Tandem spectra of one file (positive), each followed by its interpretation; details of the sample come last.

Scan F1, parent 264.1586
strong (>30%): 105.0688 [C8H9+]
medium (5-30%): 132.1018 [C6H14NO2+] 91.0519 86.0958 [C5H12N+]
weak (<5%): 143.0853 106.0727 103.0533 [C8H7+] 79.0558
-> Likely formula C15H21NO3 ([M+H]+, ion C15H22NO3+). Confidence 1.00. RT 310 s.
Possible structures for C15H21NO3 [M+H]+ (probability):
- 0.20 4-methyl-2-(3-phenylpropanoylamino)pentanoic acid, CC(C)CC(NC(=O)CCc1ccccc1)C(=O)O (in silico)
- 0.80 other

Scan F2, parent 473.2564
strong (>30%): 358.2813 357.2788 [C21H41O2S+]
medium (5-30%): 275.1996 [C18H27O2+] 247.1681 [C16H23O2+] 221.1528 [C14H21O2+] 195.1380 [C12H19O2+] 181.1217 [C11H17O2+] 175.1491 163.1469 [C12H19+] 161.1324 [C12H17+] 149.1313 [C11H17+] 147.1161 [C11H15+] 135.1159 [C10H15+] 119.0857
weak (<5%): 359.2841 339.2653 289.2166 261.1843 [C17H25O2+] 243.2120 [C15H31S+] 215.1803 209.1504 207.1389 201.1600 193.1238 [C9H21O2S+] 189.1615 165.1278 107.0853 [C8H11+] 95.0846 [C7H11+]
-> Ursodeoxycholic acid 3-sulfate, C24H40O7S, [M+H]+, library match (level 2). SMILES CC(CCC(=O)O)C1CCC2C3C(O)CC4CC(OS(=O)(=O)O)CCC4(C)C3CCC12C. RT 339 s.

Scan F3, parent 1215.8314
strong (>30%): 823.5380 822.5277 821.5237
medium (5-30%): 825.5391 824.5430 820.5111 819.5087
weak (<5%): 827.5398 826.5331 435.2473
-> Unassigned. RT 361 s.

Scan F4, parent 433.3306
strong (>30%): 397.3101 [C27H41O2+ (loss of 2 H2O)] 395.2949 377.2879 287.1993 [C19H27O2+] 269.1885 251.1742 159.1172 [C12H15+] 145.1013 [C11H13+]
medium (5-30%): 413.2992 396.3004 313.2170 253.1970 241.1947 225.1634 [C17H21+] 223.1445 217.1562 199.1469 [C15H19+] 197.1300 187.1491 183.1188 169.0998 [C13H13+] 161.1317 [C12H17+] 157.1023 147.1154 [C11H15+] 143.0851 [C11H11+] 109.0980 95.0853 93.0684
-> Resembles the [M+H-H2O]+ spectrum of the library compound (CC(CCCC(C)C1CCC2C3C(O)CC4CC(O)C(O)CC4(C)C3CC(O)C12C)C(=O)O, m/z 449.3262); the precursor differs by -O. Ion formula C27H45O4+. The formula is firmer than the structure. RT 367 s.

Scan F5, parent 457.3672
strong (>30%): 219.1729 [C15H23O+] 215.1792 [C16H23+] 207.1722 [C14H23O+] 205.1575 [C14H21O+] 203.1768 201.1627 [C15H21+] 193.1574 [C13H21O+] 189.1633 [C14H21+] 187.1478 [C14H19+] 177.1626 [C13H21+] 175.1479 [C13H19+] 173.1325 [C13H17+] 163.1481 [C12H19+] 161.1323 [C12H17+] 159.1156 [C12H15+] 149.1328 [C11H17+] 147.1157 [C11H15+] 145.1006 [C11H13+] 135.1163 [C10H15+] 133.0993 121.1012 [C9H13+] 119.0843 [C9H11+] 109.1001 [C8H13+] 107.0851 [C8H11+] 105.0693 [C8H9+] 95.0845 [C7H11+]
medium (5-30%): 213.1644 199.1479 [C15H19+]
-> Likely formula C30H48O3 ([M+H]+, ion C30H49O3+). Confidence 0.74. RT 373 s.

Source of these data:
Organism: Acinonyx jubatus
MS platform: maXis
Study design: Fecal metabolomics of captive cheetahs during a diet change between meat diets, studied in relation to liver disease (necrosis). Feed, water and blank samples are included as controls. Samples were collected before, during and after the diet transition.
Health: healthy
Material: feces
Method: C18 positive ESI maXis
Treatment: original diet (Special Beef)
Title: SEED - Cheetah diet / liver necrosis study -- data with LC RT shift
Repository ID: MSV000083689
